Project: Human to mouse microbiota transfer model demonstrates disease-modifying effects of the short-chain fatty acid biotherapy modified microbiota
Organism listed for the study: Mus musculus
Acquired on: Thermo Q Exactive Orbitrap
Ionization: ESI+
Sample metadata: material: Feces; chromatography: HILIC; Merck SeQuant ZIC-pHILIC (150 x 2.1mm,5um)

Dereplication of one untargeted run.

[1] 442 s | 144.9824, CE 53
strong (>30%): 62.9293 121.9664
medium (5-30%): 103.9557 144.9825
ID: Unknown.

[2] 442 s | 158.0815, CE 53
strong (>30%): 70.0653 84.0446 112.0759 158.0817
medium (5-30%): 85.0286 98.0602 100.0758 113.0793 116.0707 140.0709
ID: The ion is C7H12NO3+. Estimated probability 1.00.
Peak assignments: 158.0817 = C7H12NO3+ (precursor); 140.0709 = C7H10NO2+ (loss of H2O); 116.0707 = C5H10NO2+ (loss of C2H2O); 112.0759 = C6H10NO+ (loss of CH2O2); 100.0758 = C5H10NO+ (loss of C2H2O2); 98.0602 = C5H8NO+ (loss of C2H4O2); 85.0286 = C4H5O2+ (loss of C3H7NO); 84.0446 = C4H6NO+ (loss of C3H6O2); 70.0653 = C4H8N+ (loss of C3H4O3)

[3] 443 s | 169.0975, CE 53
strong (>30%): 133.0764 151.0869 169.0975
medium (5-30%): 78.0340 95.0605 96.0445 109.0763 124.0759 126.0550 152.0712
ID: Ion C8H13N2O2+, likely [M+H]+ of C8H12N2O2; structure open. Estimated probability 0.93.
Candidates for C8H12N2O2 [M+H]+, with the chance of each: 2-[5-(2-hydroxyethyl)pyrazin-2-yl]ethanol, OCCc1cnc(CCO)cn1 (0.26); something else (0.74)
Peak assignments: 169.0975 = C8H13N2O2+ (precursor); 152.0712 = C8H10NO2+ (loss of NH3); 151.0869 = C8H11N2O+ (loss of H2O); 133.0764 = C8H9N2+ (loss of 2 H2O); 126.0550 = C6H8NO2+ (loss of C2H5N); 124.0759 = C7H10NO+ (loss of CH3NO); 109.0763 = C6H9N2+ (loss of C2H4O2); 96.0445 = C5H6NO+ (loss of C3H7NO); 95.0605 = C5H7N2+ (loss of C3H6O2); 78.0340 = C5H4N+ (loss of C3H9NO2)

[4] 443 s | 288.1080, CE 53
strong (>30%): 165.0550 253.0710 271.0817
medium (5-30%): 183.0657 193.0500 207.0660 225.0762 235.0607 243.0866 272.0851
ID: Ion C12H18NO7+, likely [M+NH4]+ of C12H14O7; structure open. Estimated probability 0.96.
Peak assignments: 271.0817 = C12H15O7+ (loss of NH3); 253.0710 = C12H13O6+ (loss of H2O + NH3); 243.0866 = C11H15O6+ (loss of CH3NO); 235.0607 = C12H11O5+ (loss of 2 H2O + NH3); 225.0762 = C11H13O5+ (loss of CH5NO2); 207.0660 = C11H11O4+ (loss of CH7NO3); 193.0500 = C10H9O4+ (loss of C2H9NO3); 183.0657 = C9H11O4+; 165.0550 = C9H9O3+

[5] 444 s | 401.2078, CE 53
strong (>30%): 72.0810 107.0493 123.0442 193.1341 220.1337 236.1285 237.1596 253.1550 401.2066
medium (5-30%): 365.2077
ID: Ion C22H29N2O5+, likely [M+H]+ of C22H28N2O5; structure open. Estimated probability 0.91.
Candidates for C22H28N2O5 [M+H]+, with the chance of each: O=C(CCc1ccc(O)cc1)NCCCCNC(=O)CCc1ccc(O)c(O)c1 (in silico) (0.22); something else (0.78)
Peak assignments: 401.2066 = C22H29N2O5+ (precursor); 253.1550 = C13H21N2O3+; 237.1596 = C13H21N2O2+; 236.1285 = C13H18NO3+; 220.1337 = C13H18NO2+; 193.1341 = C11H17N2O+; 123.0442 = C7H7O2+; 107.0493 = C7H7O+; 72.0810 = C4H10N+

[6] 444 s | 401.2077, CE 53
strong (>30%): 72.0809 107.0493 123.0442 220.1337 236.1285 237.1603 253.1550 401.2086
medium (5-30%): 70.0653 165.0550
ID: Ion C22H29N2O5+, likely [M+H]+ of C22H28N2O5; structure open. Estimated probability 0.91.
Candidates for C22H28N2O5 [M+H]+, with the chance of each: O=C(CCc1ccc(O)cc1)NCCCCNC(=O)CCc1ccc(O)c(O)c1 (in silico) (0.22); something else (0.78)
Peak assignments: 401.2086 = C22H29N2O5+ (precursor); 253.1550 = C13H21N2O3+; 237.1603 = C13H21N2O2+; 236.1285 = C13H18NO3+; 220.1337 = C13H18NO2+; 165.0550 = C9H9O3+; 123.0442 = C7H7O2+; 107.0493 = C7H7O+; 72.0809 = C4H10N+; 70.0653 = C4H8N+

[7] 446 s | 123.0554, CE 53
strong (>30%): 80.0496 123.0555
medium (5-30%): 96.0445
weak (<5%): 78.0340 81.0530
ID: Putatively Nicotinamide (C6H6N2O, [M+H]+): NC(=O)c1cccnc1 Alternative with the same formula: Isonicotinamide (NC(=O)c1ccncc1). Class: Pyridines and derivatives.
Peak assignments: 123.0555 = C6H7N2O+ (precursor); 96.0445 = C5H6NO+ (loss of HCN); 80.0496 = C5H6N+ (loss of HNCO); 78.0340 = C5H4N+ (loss of CH3NO)

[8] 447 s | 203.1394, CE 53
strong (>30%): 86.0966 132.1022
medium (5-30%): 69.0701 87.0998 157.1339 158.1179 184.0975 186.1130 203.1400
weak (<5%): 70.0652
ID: Ion C9H19N2O3+, likely [M+H]+ of C9H18N2O3; structure open. Estimated probability 0.90.
Candidates for C9H18N2O3 [M+H]+, with the chance of each: Ala-Leu, CC(C)CC(NC(=O)C(C)N)C(=O)O (0.07); 2-(3-aminopropanoylamino)-3-methylpentanoic acid, CCC(C)C(NC(=O)CCN)C(=O)O (0.05); Ala-Ile, CCC(C)C(NC(=O)C(C)N)C(=O)O (0.04); something else (0.84)
Peak assignments: 203.1400 = C9H19N2O3+ (precursor); 186.1130 = C9H16NO3+ (loss of NH3); 158.1179 = C8H16NO2+ (loss of CH3NO); 157.1339 = C8H17N2O+ (loss of CH2O2); 132.1022 = C6H14NO2+ (loss of C3H5NO); 86.0966 = C5H12N+; 70.0652 = C4H8N+; 69.0701 = C5H9+

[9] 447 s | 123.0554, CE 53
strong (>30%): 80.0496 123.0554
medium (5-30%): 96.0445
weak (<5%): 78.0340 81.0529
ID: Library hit: Nicotinamide; C6H6N2O; [M+H]+; NC(=O)c1cccnc1. Ambiguous: Isonicotinamide (NC(=O)c1ccncc1) fits too.
Peak assignments: 123.0554 = C6H7N2O+ (precursor); 96.0445 = C5H6NO+ (loss of HCN); 80.0496 = C5H6N+ (loss of HNCO); 78.0340 = C5H4N+ (loss of CH3NO)

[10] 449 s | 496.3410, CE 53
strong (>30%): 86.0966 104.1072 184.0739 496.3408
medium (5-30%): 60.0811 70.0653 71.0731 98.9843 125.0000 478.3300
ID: lysophosphatidylcholine; LPC 16:0; C24H50NO7P; [M+H]+. Branching and the place of the chain on the backbone are not determined.
Peak assignments: 496.3408 = C24H51NO7P+ (precursor); 478.3300 = C24H49NO6P+ (loss of H2O); 184.0739 = C5H15NO4P+; 125.0000 = C2H6O4P+; 104.1072 = C5H14NO+; 98.9843 = H4O4P+; 86.0966 = C5H12N+; 70.0653 = C4H8N+; 60.0811 = C3H10N+

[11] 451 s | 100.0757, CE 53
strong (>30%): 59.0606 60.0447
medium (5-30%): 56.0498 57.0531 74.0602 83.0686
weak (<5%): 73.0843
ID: The ion is C5H10NO+. Estimated probability 0.99.
Peak assignments: 74.0602 = C3H8NO+ (loss of C2H2); 60.0447 = C2H6NO+ (loss of C3H4); 56.0498 = C3H6N+ (loss of C2H4O)

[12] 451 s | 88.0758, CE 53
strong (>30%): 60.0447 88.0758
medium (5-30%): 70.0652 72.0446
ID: Ion C4H10NO+, likely [M+H]+ of C4H9NO; structure open. Estimated probability 0.77.
Candidates for C4H9NO [M+H]+, with the chance of each: N-ethylacetamide, CCNC(C)=O (0.13); Butyramide, CCCC(N)=O (0.08); something else (0.79)
Peak assignments: 88.0758 = C4H10NO+ (precursor); 72.0446 = C3H6NO+ (loss of CH4); 70.0652 = C4H8N+ (loss of H2O); 60.0447 = C2H6NO+ (loss of C2H4)
